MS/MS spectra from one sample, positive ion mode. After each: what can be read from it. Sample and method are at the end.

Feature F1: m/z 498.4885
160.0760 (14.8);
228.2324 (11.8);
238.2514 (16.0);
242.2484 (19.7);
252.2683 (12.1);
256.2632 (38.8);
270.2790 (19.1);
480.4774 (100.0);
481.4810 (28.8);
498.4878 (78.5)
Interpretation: C31H64NO3+; most likely C31H63NO3 as [M+H]+. No structure assigned. Likely class: Sphingolipids. (p = 0.98). RT 9.1 min.
Fragment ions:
- 498.4878 C31H64NO3+ (precursor)
- 480.4774 C31H62NO2+ (loss of H2O)
- 270.2790 C17H36NO+
- 256.2632 C16H34NO+
- 252.2683 C17H34N+
- 242.2484 C15H32NO+
- 228.2324 C14H30NO+

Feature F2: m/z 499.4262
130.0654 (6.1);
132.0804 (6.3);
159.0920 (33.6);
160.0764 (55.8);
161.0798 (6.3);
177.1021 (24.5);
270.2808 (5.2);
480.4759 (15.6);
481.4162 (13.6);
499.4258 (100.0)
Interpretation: Level 3: C32H54N2O2 | [M+H]+ | N-behenoyl-5-hydroxytryptamide or isomer | CCCCCCCCCCCCCCCCCCCCCC(=O)NCCc1c[nH]c2ccc(O)cc12 Branching and double-bond position are not determined by this spectrum. Compound class: Organoheterocyclic compounds / Indoles and derivatives. RT 9.2 min.
Fragment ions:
- 499.4258 C32H55N2O2+ (precursor)
- 481.4162 C32H53N2O+ (loss of H2O)
- 177.1021 C10H13N2O+
- 160.0764 C10H10NO+
- 159.0920 C10H11N2+
- 132.0804 C9H10N+
- 130.0654 C9H8N+

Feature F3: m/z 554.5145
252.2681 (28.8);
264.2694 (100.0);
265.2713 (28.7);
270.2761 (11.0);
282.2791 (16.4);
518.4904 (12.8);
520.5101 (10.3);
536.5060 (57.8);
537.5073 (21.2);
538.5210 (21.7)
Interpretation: C34H68NO4+; most likely C34H67NO4 as [M+H]+. No structure assigned. Likely class: Organooxygen compounds. (p = 0.98). RT 9.2 min.
Fragment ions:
- 536.5060 C34H66NO3+ (loss of H2O)
- 282.2791 C18H36NO+
- 264.2694 C18H34N+
- 252.2681 C17H34N+

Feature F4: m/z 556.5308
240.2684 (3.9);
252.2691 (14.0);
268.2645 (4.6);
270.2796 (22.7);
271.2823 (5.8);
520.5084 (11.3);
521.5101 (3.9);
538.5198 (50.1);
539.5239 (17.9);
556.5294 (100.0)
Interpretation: C34H70NO4+; most likely C34H69NO4 as [M+H]+. No structure assigned. Likely class: Sphingolipids. (p = 0.99). RT 9.2 min.
Fragment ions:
- 556.5294 C34H70NO4+ (precursor)
- 538.5198 C34H68NO3+ (loss of H2O)
- 520.5084 C34H66NO2+ (loss of 2 H2O)
- 270.2796 C17H36NO+
- 268.2645 C17H34NO+
- 252.2691 C17H34N+
- 240.2684 C16H34N+

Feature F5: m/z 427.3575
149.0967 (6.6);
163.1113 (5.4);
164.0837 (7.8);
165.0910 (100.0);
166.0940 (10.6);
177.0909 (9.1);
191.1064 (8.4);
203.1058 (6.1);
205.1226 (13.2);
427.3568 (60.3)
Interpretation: Composition C29H47O2+; not identified further. Likely class: Prenol lipids. (p = 0.94). RT 9.3 min.
Fragment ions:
- 427.3568 C29H47O2+ (precursor)
- 205.1226 C13H17O2+
- 191.1064 C12H15O2+
- 177.0909 C11H13O2+
- 165.0910 C10H13O2+
- 163.1113 C11H15O+
- 149.0967 C10H13O+
Ranked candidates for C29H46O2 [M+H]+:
- CC(C)=CCCC(C)=CCCC(C)CCCC1(C)CCc2c(C)c(O)c(C)c(C)c2O1: 0.29
- none of these: 0.71

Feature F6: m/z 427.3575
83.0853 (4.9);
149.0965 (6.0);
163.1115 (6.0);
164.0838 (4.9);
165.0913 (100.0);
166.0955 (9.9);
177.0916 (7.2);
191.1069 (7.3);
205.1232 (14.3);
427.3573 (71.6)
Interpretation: Composition C29H47O2+; not identified further. Likely class: Prenol lipids. (p = 0.94). RT 9.3 min.
Fragment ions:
- 427.3573 C29H47O2+ (precursor)
- 205.1232 C13H17O2+
- 191.1069 C12H15O2+
- 177.0916 C11H13O2+
- 165.0913 C10H13O2+
- 163.1115 C11H15O+
- 149.0965 C10H13O+
- 83.0853 C6H11+

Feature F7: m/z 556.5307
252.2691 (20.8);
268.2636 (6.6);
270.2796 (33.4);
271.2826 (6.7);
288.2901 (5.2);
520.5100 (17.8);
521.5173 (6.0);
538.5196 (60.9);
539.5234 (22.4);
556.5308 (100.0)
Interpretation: C34H70NO4+; most likely C34H69NO4 as [M+H]+. No structure assigned. Likely class: Sphingolipids. (p = 0.99). RT 9.3 min.
Fragment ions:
- 556.5308 C34H70NO4+ (precursor)
- 538.5196 C34H68NO3+ (loss of H2O)
- 520.5100 C34H66NO2+ (loss of 2 H2O)
- 288.2901 C17H38NO2+
- 270.2796 C17H36NO+
- 268.2636 C17H34NO+
- 252.2691 C17H34N+

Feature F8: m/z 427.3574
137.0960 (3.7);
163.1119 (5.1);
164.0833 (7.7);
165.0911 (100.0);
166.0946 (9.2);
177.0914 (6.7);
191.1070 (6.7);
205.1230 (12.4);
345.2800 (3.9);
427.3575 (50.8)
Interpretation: Composition C29H47O2+; not identified further. Likely class: Prenol lipids. (p = 0.94). RT 9.3 min.
Fragment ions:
- 427.3575 C29H47O2+ (precursor)
- 205.1230 C13H17O2+
- 191.1070 C12H15O2+
- 177.0914 C11H13O2+
- 165.0911 C10H13O2+
- 163.1119 C11H15O+
Ranked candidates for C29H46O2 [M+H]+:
- CC(C)=CCCC(C)=CCCC(C)CCCC1(C)CCc2c(C)c(O)c(C)c(C)c2O1: 0.29
- none of these: 0.71

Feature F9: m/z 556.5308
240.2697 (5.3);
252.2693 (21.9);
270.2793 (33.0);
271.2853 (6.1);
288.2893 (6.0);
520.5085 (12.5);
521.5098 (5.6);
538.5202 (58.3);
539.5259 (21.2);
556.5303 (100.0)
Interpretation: C34H70NO4+; most likely C34H69NO4 as [M+H]+. No structure assigned. Likely class: Sphingolipids. (p = 0.99). RT 9.3 min.
Fragment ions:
- 556.5303 C34H70NO4+ (precursor)
- 538.5202 C34H68NO3+ (loss of H2O)
- 520.5085 C34H66NO2+ (loss of 2 H2O)
- 288.2893 C17H38NO2+
- 270.2793 C17H36NO+
- 252.2693 C17H34N+
- 240.2697 C16H34N+

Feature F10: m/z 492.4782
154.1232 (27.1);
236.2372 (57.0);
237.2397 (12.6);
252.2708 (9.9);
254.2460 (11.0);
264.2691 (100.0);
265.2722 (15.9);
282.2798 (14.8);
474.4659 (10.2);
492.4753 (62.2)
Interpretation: Composition C32H62NO2+; not identified further. Likely class: Sphingolipids. (p = 1.00). RT 9.3 min.
Fragment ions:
- 492.4753 C32H62NO2+ (precursor)
- 474.4659 C32H60NO+ (loss of H2O)
- 282.2798 C18H36NO+
- 264.2691 C18H34N+
- 236.2372 C16H30N+
- 154.1232 C9H16NO+

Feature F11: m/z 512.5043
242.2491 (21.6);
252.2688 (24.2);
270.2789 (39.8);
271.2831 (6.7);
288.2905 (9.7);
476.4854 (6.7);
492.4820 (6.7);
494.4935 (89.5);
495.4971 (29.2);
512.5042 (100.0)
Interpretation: C32H66NO3+; most likely C32H65NO3 as [M+H]+. No structure assigned. Likely class: Sphingolipids. (p = 1.00). RT 9.3 min.
Fragment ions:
- 512.5042 C32H66NO3+ (precursor)
- 494.4935 C32H64NO2+ (loss of H2O)
- 288.2905 C17H38NO2+
- 270.2789 C17H36NO+
- 252.2688 C17H34N+
- 242.2491 C15H32NO+

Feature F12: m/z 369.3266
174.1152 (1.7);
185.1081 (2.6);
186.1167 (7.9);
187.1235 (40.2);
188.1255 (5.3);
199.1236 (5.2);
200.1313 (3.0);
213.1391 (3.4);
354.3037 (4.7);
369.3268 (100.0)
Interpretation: Best ion formula, uncertain: C25H41N2+. (p = 0.80). RT 9.3 min.
Fragment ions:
- 369.3268 C25H41N2+ (precursor)
- 354.3037 C24H38N2+•
- 213.1391 C14H17N2+
- 199.1236 C13H15N2+
- 187.1235 C12H15N2+
- 185.1081 C12H13N2+

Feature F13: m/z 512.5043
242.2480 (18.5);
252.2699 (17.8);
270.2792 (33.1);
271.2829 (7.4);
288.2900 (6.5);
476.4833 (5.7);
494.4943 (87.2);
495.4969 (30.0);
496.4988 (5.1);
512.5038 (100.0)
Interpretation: C32H66NO3+; most likely C32H65NO3 as [M+H]+. No structure assigned. Likely class: Sphingolipids. (p = 1.00). RT 9.3 min.
Fragment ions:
- 512.5038 C32H66NO3+ (precursor)
- 494.4943 C32H64NO2+ (loss of H2O)
- 476.4833 C32H62NO+ (loss of 2 H2O)
- 288.2900 C17H38NO2+
- 270.2792 C17H36NO+
- 252.2699 C17H34N+
- 242.2480 C15H32NO+

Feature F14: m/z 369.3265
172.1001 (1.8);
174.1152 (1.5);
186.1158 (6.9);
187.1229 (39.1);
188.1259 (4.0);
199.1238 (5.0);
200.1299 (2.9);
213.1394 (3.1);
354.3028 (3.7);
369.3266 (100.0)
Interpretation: Best ion formula, uncertain: C25H41N2+. (p = 0.80). RT 9.4 min.
Fragment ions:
- 369.3266 C25H41N2+ (precursor)
- 213.1394 C14H17N2+
- 199.1238 C13H15N2+
- 187.1229 C12H15N2+
- 186.1158 C12H14N2+•

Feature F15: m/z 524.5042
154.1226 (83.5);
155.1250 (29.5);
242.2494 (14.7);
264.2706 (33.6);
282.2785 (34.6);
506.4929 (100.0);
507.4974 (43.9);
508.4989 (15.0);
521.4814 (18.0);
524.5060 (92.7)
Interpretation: Cer 18:1;O2/15:0, C33H65NO3, [M+H]+; ceramide by its class-specific fragments. RT 9.4 min.
Fragment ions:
- 524.5060 C33H66NO3+ (precursor)
- 506.4929 C33H64NO2+ (loss of H2O)
- 282.2785 C18H36NO+
- 154.1226 C9H16NO+

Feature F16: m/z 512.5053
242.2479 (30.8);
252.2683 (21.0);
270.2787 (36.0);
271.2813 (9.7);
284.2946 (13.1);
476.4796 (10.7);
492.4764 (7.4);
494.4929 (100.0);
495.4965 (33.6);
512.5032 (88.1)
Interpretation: C32H66NO3+; most likely C32H65NO3 as [M+H]+. No structure assigned. Likely class: Sphingolipids. (p = 0.98). RT 9.4 min.
Fragment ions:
- 512.5032 C32H66NO3+ (precursor)
- 494.4929 C32H64NO2+ (loss of H2O)
- 284.2946 C18H38NO+
- 270.2787 C17H36NO+
- 252.2683 C17H34N+
- 242.2479 C15H32NO+

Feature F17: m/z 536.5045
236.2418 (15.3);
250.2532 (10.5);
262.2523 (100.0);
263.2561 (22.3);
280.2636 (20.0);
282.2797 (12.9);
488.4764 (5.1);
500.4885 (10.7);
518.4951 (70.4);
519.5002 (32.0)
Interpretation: C34H66NO3+; most likely C34H65NO3 as [M+H]+. No structure assigned. Likely class: Sphingolipids. (p = 0.98). RT 9.4 min.
Fragment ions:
- 518.4951 C34H64NO2+ (loss of H2O)
- 282.2797 C18H36NO+
- 280.2636 C18H34NO+
- 262.2523 C18H32N+
- 250.2532 C17H32N+

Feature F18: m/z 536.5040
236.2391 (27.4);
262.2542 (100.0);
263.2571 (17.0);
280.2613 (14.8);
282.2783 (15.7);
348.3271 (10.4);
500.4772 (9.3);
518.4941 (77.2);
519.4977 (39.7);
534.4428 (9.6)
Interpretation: C34H66NO3+; most likely C34H65NO3 as [M+H]+. No structure assigned. Likely class: Sphingolipids. (p = 0.96). RT 9.4 min.
Fragment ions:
- 518.4941 C34H64NO2+ (loss of H2O)
- 348.3271 C23H42NO+
- 262.2542 C18H32N+

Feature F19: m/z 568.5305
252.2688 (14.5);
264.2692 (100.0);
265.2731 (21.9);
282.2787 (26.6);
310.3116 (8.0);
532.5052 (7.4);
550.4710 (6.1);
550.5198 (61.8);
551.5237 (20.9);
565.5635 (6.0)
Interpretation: C35H70NO4+; most likely C35H69NO4 as [M+H]+. No structure assigned. Likely class: Sphingolipids. (p = 0.99). RT 9.4 min.
Fragment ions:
- 550.5198 C35H68NO3+ (loss of H2O)
- 310.3116 C20H40NO+
- 282.2787 C18H36NO+
- 264.2692 C18H34N+
- 252.2688 C17H34N+

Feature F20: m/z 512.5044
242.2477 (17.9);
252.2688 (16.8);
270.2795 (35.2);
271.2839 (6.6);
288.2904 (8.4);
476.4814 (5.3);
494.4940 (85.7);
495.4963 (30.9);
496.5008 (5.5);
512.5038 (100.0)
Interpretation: C32H66NO3+; most likely C32H65NO3 as [M+H]+. No structure assigned. Likely class: Sphingolipids. (p = 1.00). RT 9.4 min.
Fragment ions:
- 512.5038 C32H66NO3+ (precursor)
- 494.4940 C32H64NO2+ (loss of H2O)
- 288.2904 C17H38NO2+
- 270.2795 C17H36NO+
- 252.2688 C17H34N+
- 242.2477 C15H32NO+

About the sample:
Organism or sample type: Homo sapiens
Acquired on: maXis impact HD
Study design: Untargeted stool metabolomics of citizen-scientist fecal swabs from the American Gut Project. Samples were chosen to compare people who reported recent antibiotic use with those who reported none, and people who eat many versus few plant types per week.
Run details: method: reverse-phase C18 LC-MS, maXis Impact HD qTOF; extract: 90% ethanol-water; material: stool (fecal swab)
Study: American Gut Phase 1 - Metabolomics
MassIVE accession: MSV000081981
